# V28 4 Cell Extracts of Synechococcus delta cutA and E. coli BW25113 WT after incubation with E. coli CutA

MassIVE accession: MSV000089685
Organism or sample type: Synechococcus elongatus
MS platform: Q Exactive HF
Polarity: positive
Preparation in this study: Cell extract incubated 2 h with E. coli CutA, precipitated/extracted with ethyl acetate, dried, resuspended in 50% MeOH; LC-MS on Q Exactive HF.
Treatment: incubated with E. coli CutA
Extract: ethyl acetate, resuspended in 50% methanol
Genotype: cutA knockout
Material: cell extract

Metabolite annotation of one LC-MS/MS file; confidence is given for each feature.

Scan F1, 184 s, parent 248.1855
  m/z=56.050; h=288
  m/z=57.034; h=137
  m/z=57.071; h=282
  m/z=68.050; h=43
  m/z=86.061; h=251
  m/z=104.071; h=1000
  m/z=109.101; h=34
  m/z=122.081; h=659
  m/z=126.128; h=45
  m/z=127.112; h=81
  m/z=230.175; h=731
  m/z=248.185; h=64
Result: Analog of Thr-C8:0 (CCCCCCCC(=O)NC(C(=O)O)C(C)O); mass difference +2.0157, +H2. That gives C12H25NO4 ([M+H]+). The formula is firmer than the structure.
Assigned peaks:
  56.050: C3H6N+
  57.071: C4H9+
  86.061: C4H8NO+
  104.071: C4H10NO2+
  109.101: C8H13+
  122.081: C4H12NO3+
  127.112: C8H15O+
  230.175: C12H24NO3+
  248.185: C12H26NO4+ (precursor)

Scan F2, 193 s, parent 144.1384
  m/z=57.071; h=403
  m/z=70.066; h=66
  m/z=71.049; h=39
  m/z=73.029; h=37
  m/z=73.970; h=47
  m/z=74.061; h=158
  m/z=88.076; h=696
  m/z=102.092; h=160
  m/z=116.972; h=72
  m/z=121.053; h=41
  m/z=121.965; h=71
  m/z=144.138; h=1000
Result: Likely formula C8H17NO ([M+H]+, ion C8H18NO+).
Assigned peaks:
  57.071: C4H9+
  70.066: C4H8N+
  71.049: C4H7O+
  74.061: C3H8NO+
  88.076: C4H10NO+
  102.092: C5H12NO+
  144.138: C8H18NO+ (precursor)

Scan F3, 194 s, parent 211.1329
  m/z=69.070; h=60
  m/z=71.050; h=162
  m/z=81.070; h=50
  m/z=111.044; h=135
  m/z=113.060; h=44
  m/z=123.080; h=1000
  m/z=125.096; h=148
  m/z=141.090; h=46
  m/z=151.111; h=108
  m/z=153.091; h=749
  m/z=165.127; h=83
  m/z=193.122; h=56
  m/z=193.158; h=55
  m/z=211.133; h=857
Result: Composition C12H19O3+; not identified further.
Assigned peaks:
  69.070: C5H9+
  71.050: C4H7O+
  81.070: C6H9+
  111.044: C6H7O2+
  113.060: C6H9O2+
  123.080: C8H11O+
  125.096: C8H13O+
  151.111: C10H15O+
  153.091: C9H13O2+
  165.127: C11H17O+
  193.122: C12H17O2+
  211.133: C12H19O3+ (precursor)

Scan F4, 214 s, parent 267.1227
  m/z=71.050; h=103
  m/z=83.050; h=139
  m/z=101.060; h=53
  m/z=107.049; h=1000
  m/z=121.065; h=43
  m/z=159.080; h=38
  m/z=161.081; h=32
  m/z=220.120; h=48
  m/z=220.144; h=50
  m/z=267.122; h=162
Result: Composition C14H19O5+; not identified further.
Assigned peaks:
  71.050: C4H7O+
  83.050: C5H7O+
  101.060: C5H9O2+
  107.049: C7H7O+
  121.065: C8H9O+
  267.122: C14H19O5+ (precursor)

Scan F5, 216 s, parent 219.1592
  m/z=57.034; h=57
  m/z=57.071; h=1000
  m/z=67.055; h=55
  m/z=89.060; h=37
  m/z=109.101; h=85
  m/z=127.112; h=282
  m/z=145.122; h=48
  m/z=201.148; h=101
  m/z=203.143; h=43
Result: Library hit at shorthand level: MG 8:0 | C11H22O4 | [M+H]+. Branching and the place of the chain on the backbone are not determined.
Assigned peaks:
  57.034: C3H5O+
  57.071: C4H9+
  67.055: C5H7+
  89.060: C4H9O2+
  109.101: C8H13+
  127.112: C8H15O+
  145.122: C8H17O2+
  201.148: C11H21O3+

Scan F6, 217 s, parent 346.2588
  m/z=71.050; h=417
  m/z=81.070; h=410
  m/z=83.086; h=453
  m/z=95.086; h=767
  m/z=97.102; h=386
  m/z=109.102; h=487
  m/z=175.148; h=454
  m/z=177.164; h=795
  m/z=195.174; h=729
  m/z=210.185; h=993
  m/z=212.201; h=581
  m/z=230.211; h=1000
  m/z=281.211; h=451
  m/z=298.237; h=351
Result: Composition C18H36NO5+; not identified further.
Assigned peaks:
  71.050: C4H7O+
  81.070: C6H9+
  83.086: C6H11+
  95.086: C7H11+
  97.102: C7H13+
  109.102: C8H13+
  175.148: C13H19+
  177.164: C13H21+
  195.174: C13H23O+
  210.185: C13H24NO+
  212.201: C13H26NO+
  230.211: C13H28NO2+
  281.211: C17H29O3+

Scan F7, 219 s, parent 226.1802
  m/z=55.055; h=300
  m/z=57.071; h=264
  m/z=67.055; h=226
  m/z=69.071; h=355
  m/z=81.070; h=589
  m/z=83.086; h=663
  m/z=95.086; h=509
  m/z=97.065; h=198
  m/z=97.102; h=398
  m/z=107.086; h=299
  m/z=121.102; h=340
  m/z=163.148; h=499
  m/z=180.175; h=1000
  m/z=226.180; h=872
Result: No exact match. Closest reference: FA 13:1;O2 ([M+H-H2O]+ 227.1642), shifted by -0.9840 (+HN -O). Ion formula C13H24NO2+. Likely change: O replaced by NH (such as acid to amide). Treat the relationship as a lead only.
Assigned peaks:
  55.055: C4H7+
  57.071: C4H9+
  67.055: C5H7+
  69.071: C5H9+
  81.070: C6H9+
  83.086: C6H11+
  95.086: C7H11+
  97.065: C6H9O+
  97.102: C7H13+
  107.086: C8H11+
  121.102: C9H13+
  163.148: C12H19+
  180.175: C12H22N+
  226.180: C13H24NO2+ (precursor)

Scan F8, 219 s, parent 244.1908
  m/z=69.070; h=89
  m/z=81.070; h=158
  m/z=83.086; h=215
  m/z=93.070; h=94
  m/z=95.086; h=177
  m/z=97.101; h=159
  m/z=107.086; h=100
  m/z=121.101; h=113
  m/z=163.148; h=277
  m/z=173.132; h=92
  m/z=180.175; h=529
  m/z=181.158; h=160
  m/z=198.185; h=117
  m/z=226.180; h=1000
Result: Likely formula C13H25NO3 ([M+H]+, ion C13H26NO3+).
Assigned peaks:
  69.070: C5H9+
  81.070: C6H9+
  83.086: C6H11+
  93.070: C7H9+
  95.086: C7H11+
  97.101: C7H13+
  107.086: C8H11+
  121.101: C9H13+
  163.148: C12H19+
  173.132: C13H17+
  180.175: C12H22N+
  181.158: C12H21O+
  226.180: C13H24NO2+
Chance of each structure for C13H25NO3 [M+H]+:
  13-amino-13-oxotridecanoic acid, NC(=O)CCCCCCCCCCCC(=O)O (in silico) (0.21)
  something else (0.79)

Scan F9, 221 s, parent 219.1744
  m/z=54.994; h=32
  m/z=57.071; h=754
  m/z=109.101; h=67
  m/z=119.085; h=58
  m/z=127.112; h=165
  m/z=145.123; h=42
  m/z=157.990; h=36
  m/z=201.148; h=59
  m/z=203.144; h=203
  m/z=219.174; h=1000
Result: Likely formula C15H22O ([M+H]+, ion C15H23O+).
Assigned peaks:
  57.071: C4H9+
  109.101: C8H13+
  119.085: C9H11+
  127.112: C8H15O+
  203.144: C14H19O+
  219.174: C15H23O+ (precursor)
Chance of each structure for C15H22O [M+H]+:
  3,5-Di-tert-butylbenzaldehyde, CC(C)(C)c1cc(C=O)cc(C(C)(C)C)c1 (0.42)
  something else (0.58)

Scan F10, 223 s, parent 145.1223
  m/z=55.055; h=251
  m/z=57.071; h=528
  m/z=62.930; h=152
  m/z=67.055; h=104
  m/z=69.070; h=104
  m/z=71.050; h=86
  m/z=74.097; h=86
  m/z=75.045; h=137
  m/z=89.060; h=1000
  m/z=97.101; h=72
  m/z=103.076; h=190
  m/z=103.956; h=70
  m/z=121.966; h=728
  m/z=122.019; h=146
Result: Composition C8H17O2+; not identified further. Class: Fatty Acyls. Possibly formed in the source.
Assigned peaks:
  55.055: C4H7+
  57.071: C4H9+
  67.055: C5H7+
  69.070: C5H9+
  71.050: C4H7O+
  75.045: C3H7O2+
  97.101: C7H13+
  103.076: C5H11O2+

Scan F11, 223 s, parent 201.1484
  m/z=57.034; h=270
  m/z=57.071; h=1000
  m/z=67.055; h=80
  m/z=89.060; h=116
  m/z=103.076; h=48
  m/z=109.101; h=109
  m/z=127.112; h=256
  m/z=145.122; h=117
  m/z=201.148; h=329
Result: Composition C11H21O3+; not identified further.
Assigned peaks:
  57.034: C3H5O+
  57.071: C4H9+
  67.055: C5H7+
  103.076: C5H11O2+
  109.101: C8H13+
  127.112: C8H15O+
  145.122: C8H17O2+
  201.148: C11H21O3+ (precursor)

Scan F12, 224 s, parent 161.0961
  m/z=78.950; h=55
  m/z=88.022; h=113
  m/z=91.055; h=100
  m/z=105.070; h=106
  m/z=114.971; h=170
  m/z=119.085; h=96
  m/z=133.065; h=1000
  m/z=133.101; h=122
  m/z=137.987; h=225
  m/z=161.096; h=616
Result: Composition C11H13O+; not identified further.
Assigned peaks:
  91.055: C7H7+
  105.070: C8H9+
  119.085: C9H11+
  133.065: C9H9O+
  133.101: C10H13+
  161.096: C11H13O+ (precursor)
Chance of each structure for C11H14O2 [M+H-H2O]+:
  3-(4-ethylphenyl)propanoic Acid, CCc1ccc(CCC(=O)O)cc1 (0.07)
  Ethyl 3-phenylpropionate, CCOC(=O)CCc1ccccc1 (0.06)
  something else (0.87)

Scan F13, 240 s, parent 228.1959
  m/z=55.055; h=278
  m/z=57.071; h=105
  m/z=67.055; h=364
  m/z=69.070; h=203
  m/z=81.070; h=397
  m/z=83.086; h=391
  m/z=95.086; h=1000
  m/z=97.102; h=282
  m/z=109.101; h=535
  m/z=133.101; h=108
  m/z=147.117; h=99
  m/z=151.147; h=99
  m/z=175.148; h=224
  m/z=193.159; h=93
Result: Composition C13H26NO2+; not identified further.
Assigned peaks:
  55.055: C4H7+
  57.071: C4H9+
  67.055: C5H7+
  69.070: C5H9+
  81.070: C6H9+
  83.086: C6H11+
  95.086: C7H11+
  97.102: C7H13+
  109.101: C8H13+
  133.101: C10H13+
  147.117: C11H15+
  175.148: C13H19+
  193.159: C13H21O+

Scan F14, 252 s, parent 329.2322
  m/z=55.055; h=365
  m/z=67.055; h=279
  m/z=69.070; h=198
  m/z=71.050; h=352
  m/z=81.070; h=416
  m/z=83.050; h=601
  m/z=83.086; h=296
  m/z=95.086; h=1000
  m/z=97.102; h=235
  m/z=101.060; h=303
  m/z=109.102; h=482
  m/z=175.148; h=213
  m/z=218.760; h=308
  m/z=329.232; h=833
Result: Composition C18H33O5+; not identified further.
Assigned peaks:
  55.055: C4H7+
  67.055: C5H7+
  69.070: C5H9+
  71.050: C4H7O+
  81.070: C6H9+
  83.050: C5H7O+
  83.086: C6H11+
  95.086: C7H11+
  97.102: C7H13+
  101.060: C5H9O2+
  109.102: C8H13+
  175.148: C13H19+
  329.232: C18H33O5+ (precursor)

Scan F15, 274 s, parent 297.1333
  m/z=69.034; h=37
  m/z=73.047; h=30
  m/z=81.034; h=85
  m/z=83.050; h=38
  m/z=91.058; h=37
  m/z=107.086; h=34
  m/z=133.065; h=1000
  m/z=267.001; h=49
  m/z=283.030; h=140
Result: Likely formula C15H20O6 ([M+H]+, ion C15H21O6+). Class: Benzene and substituted derivatives.
Assigned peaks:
  81.034: C5H5O+
  133.065: C9H9O+

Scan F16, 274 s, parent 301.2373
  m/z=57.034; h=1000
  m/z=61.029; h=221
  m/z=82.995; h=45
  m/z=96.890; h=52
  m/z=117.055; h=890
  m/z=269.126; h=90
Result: Likely formula C17H32O4 ([M+H]+, ion C17H33O4+).
Assigned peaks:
  57.034: C3H5O+
  61.029: C2H5O2+
  117.055: C5H9O3+
Chance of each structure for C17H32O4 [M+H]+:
  CCCCCCCCCCCC1OCC2OCC(O)C2O1 (0.12)
  CCCCCCCCCCCC1OCC(COC(C)=O)O1 (in silico) (0.04)
  something else (0.84)

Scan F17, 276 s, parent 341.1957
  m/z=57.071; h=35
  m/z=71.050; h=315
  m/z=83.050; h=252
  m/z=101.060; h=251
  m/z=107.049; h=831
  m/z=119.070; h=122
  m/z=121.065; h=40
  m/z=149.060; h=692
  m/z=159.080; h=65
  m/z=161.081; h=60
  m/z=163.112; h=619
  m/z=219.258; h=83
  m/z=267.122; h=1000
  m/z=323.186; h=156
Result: Likely formula C18H28O6 ([M+H]+, ion C18H29O6+).
Assigned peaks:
  71.050: C4H7O+
  83.050: C5H7O+
  101.060: C5H9O2+
  107.049: C7H7O+
  119.070: C5H11O3+
  149.060: C9H9O2+
  159.080: C11H11O+
  161.081: C7H13O4+
  163.112: C11H15O+
  267.122: C14H19O5+
  323.186: C18H27O5+
Chance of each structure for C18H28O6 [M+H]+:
  CC(C)(C)c1cc(CCC(=O)OCC(CO)(CO)CO)ccc1O (in silico) (0.21)
  something else (0.79)

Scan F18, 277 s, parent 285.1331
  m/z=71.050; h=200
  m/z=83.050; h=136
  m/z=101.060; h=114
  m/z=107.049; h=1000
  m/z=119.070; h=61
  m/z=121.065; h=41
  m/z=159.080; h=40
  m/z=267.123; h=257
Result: Likely formula C14H20O6 ([M+H]+, ion C14H21O6+). Class: Fatty Acyls.
Assigned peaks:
  71.050: C4H7O+
  83.050: C5H7O+
  101.060: C5H9O2+
  107.049: C7H7O+
  119.070: C5H11O3+
  121.065: C8H9O+
  267.123: C14H19O5+
Chance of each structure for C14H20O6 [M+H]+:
  O=C(CCc1ccc(O)cc1)OCC(CO)(CO)CO (in silico) (0.18)
  something else (0.82)

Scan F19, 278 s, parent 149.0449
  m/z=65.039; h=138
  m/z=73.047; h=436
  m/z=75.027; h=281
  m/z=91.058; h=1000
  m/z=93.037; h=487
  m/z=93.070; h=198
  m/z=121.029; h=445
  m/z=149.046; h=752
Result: Unknown.

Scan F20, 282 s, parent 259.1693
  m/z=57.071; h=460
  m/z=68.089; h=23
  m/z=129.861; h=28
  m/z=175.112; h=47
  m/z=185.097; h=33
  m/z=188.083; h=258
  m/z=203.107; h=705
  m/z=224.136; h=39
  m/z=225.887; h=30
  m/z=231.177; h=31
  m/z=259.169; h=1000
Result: Composition C17H23O2+; not identified further.
Assigned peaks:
  57.071: C4H9+
  175.112: C12H15O+
  185.097: C13H13O+
  188.083: C12H12O2+•
  203.107: C13H15O2+
  259.169: C17H23O2+ (precursor)

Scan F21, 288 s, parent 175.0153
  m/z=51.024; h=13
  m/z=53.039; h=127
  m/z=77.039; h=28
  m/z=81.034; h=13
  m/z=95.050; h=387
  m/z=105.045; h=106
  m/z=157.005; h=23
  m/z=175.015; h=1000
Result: Putatively Phenylphosphoric acid (C6H7O4P, [M+H]+): c1cccc(OP(=O)(O)O)c1.
Assigned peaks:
  53.039: C4H5+
  77.039: C6H5+ phenyl
  95.050: C6H7O+ from *Oc1ccccc1
  157.005: C6H6O3P+
  175.015: C6H8O4P+ (precursor)

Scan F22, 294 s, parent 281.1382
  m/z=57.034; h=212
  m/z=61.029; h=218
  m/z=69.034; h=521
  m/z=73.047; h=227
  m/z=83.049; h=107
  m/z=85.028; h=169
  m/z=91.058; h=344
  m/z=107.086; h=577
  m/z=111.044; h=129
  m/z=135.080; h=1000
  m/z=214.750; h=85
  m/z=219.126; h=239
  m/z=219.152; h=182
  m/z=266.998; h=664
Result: Composition C15H21O5+; not identified further.
Assigned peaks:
  57.034: C3H5O+
  61.029: C2H5O2+
  69.034: C4H5O+
  83.049: C5H7O+
  85.028: C4H5O2+
  107.086: C8H11+
  111.044: C6H7O2+
  135.080: C9H11O+
Chance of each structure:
  Cc1ccc(C2OC(CO)C(O)C(C(O)CO)O2)cc1C as [M+H-H2O]+ (0.08)
  Cc1ccc(C2OCC3OCC(O)C(O)C3O2)cc1C as [M+H]+ (in silico) (0.04)
  something else (0.88)

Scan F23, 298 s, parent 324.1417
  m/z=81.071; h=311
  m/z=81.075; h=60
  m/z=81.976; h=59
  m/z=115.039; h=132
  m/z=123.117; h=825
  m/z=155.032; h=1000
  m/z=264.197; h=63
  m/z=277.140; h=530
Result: Likely formula C14H23NO6 ([M+Na]+, ion C14H23NNaO6+).
Assigned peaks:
  81.071: C6H9+
  115.039: C5H7O3+
  123.117: C9H15+
  155.032: C5H8NaO4+

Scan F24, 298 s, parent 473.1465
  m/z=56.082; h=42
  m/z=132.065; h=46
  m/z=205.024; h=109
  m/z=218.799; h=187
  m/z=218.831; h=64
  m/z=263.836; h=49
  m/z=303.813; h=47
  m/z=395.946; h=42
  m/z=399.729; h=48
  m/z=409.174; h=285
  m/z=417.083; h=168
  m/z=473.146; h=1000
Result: No annotation.

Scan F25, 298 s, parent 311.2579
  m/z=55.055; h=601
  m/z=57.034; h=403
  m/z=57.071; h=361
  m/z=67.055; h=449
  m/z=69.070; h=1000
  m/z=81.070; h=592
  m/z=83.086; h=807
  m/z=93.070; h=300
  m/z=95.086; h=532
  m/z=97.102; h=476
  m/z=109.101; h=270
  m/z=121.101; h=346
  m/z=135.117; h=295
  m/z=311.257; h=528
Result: Composition C19H35O3+; not identified further.
Assigned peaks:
  55.055: C4H7+
  57.034: C3H5O+
  57.071: C4H9+
  67.055: C5H7+
  69.070: C5H9+
  81.070: C6H9+
  83.086: C6H11+
  93.070: C7H9+
  95.086: C7H11+
  97.102: C7H13+
  109.101: C8H13+
  121.101: C9H13+
  135.117: C10H15+
  311.257: C19H35O3+ (precursor)

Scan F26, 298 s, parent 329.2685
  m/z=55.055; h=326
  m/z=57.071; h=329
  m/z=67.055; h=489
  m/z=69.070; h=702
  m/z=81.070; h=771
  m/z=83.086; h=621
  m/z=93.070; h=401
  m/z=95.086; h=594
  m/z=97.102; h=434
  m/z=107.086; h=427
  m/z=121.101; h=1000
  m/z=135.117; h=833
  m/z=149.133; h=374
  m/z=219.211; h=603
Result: Lipid MG 16:1 (C19H36O4, [M+H]+); chains and positions are not fixed.
Assigned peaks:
  55.055: C4H7+
  57.071: C4H9+
  67.055: C5H7+
  69.070: C5H9+
  81.070: C6H9+
  83.086: C6H11+
  93.070: C7H9+
  95.086: C7H11+
  97.102: C7H13+
  107.086: C8H11+
  121.101: C9H13+
  135.117: C10H15+
  149.133: C11H17+
  219.211: C16H27+

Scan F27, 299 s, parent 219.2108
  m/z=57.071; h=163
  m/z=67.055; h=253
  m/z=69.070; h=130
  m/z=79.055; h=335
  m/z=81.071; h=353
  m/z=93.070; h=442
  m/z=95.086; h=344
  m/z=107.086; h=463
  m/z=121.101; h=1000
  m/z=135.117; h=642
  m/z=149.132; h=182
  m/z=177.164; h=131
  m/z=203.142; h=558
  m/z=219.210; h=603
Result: Composition C16H27+; not identified further.
Assigned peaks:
  57.071: C4H9+
  67.055: C5H7+
  69.070: C5H9+
  79.055: C6H7+
  81.071: C6H9+
  93.070: C7H9+
  95.086: C7H11+
  107.086: C8H11+
  121.101: C9H13+
  135.117: C10H15+
  149.132: C11H17+
  177.164: C13H21+
  219.210: C16H27+ (precursor)

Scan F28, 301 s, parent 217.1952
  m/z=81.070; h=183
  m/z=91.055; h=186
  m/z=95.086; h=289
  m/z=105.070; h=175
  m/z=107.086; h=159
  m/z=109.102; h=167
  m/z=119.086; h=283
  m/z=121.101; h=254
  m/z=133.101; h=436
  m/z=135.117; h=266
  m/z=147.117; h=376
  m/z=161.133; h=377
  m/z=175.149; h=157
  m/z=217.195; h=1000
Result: Composition C16H25+; not identified further.
Assigned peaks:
  81.070: C6H9+
  91.055: C7H7+
  95.086: C7H11+
  105.070: C8H9+
  107.086: C8H11+
  109.102: C8H13+
  119.086: C9H11+
  121.101: C9H13+
  133.101: C10H13+
  135.117: C10H15+
  147.117: C11H15+
  161.133: C12H17+
  175.149: C13H19+
  217.195: C16H25+ (precursor)

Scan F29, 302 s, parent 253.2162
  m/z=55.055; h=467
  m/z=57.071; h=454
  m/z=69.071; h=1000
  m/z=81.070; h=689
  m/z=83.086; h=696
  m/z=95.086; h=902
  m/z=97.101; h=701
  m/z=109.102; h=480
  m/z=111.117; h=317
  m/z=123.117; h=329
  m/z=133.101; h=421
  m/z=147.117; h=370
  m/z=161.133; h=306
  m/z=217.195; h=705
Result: Composition C16H29O2+; not identified further.
Assigned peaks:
  55.055: C4H7+
  57.071: C4H9+
  69.071: C5H9+
  81.070: C6H9+
  83.086: C6H11+
  95.086: C7H11+
  97.101: C7H13+
  109.102: C8H13+
  111.117: C8H15+
  123.117: C9H15+
  133.101: C10H13+
  217.195: C16H25+

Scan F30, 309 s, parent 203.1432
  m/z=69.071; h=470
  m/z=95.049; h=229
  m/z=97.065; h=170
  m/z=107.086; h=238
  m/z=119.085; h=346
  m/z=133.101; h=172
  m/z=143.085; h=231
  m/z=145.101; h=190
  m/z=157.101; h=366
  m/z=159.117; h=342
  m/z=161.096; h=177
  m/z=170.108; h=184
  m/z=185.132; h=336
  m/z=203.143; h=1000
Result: Composition C14H19O+; not identified further.
Assigned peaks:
  69.071: C5H9+
  95.049: C6H7O+
  97.065: C6H9O+
  107.086: C8H11+
  119.085: C9H11+
  133.101: C10H13+
  143.085: C11H11+
  145.101: C11H13+
  157.101: C12H13+
  159.117: C12H15+
  161.096: C11H13O+
  170.108: C13H14+•
  185.132: C14H17+
  203.143: C14H19O+ (precursor)

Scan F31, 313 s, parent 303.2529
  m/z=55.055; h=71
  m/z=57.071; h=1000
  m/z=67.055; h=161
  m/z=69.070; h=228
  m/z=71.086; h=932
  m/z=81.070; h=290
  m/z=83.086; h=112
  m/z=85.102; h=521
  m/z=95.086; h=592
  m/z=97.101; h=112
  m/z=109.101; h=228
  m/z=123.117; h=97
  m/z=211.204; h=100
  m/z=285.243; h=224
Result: [M+H]+ of MG 14:0, C17H34O4; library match, given at the level the spectrum supports. The spectrum gives chain length, not branching or attachment site.
Assigned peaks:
  55.055: C4H7+
  57.071: C4H9+
  67.055: C5H7+
  69.070: C5H9+
  71.086: C5H11+
  81.070: C6H9+
  83.086: C6H11+
  85.102: C6H13+
  95.086: C7H11+
  97.101: C7H13+
  109.101: C8H13+
  123.117: C9H15+
  285.243: C17H33O3+

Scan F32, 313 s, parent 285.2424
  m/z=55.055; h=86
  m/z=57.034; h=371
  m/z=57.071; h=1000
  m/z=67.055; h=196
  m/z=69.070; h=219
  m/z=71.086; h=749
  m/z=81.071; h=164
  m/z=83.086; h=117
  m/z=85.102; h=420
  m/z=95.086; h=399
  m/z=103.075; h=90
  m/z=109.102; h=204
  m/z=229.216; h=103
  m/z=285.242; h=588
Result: Composition C17H33O3+; not identified further.
Assigned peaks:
  55.055: C4H7+
  57.034: C3H5O+
  57.071: C4H9+
  67.055: C5H7+
  69.070: C5H9+
  71.086: C5H11+
  81.071: C6H9+
  83.086: C6H11+
  85.102: C6H13+
  95.086: C7H11+
  103.075: C5H11O2+
  109.102: C8H13+
  229.216: C14H29O2+
  285.242: C17H33O3+ (precursor)

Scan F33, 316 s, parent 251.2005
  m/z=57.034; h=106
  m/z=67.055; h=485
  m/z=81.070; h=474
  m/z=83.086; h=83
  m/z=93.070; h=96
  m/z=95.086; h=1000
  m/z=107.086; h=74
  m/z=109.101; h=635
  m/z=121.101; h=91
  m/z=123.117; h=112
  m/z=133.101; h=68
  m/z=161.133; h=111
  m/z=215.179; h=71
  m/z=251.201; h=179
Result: Composition C16H27O2+; not identified further. Class: Fatty Acyls.
Assigned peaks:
  57.034: C3H5O+
  67.055: C5H7+
  81.070: C6H9+
  83.086: C6H11+
  93.070: C7H9+
  95.086: C7H11+
  107.086: C8H11+
  109.101: C8H13+
  121.101: C9H13+
  123.117: C9H15+
  133.101: C10H13+
  161.133: C12H17+
  215.179: C16H23+
  251.201: C16H27O2+ (precursor)
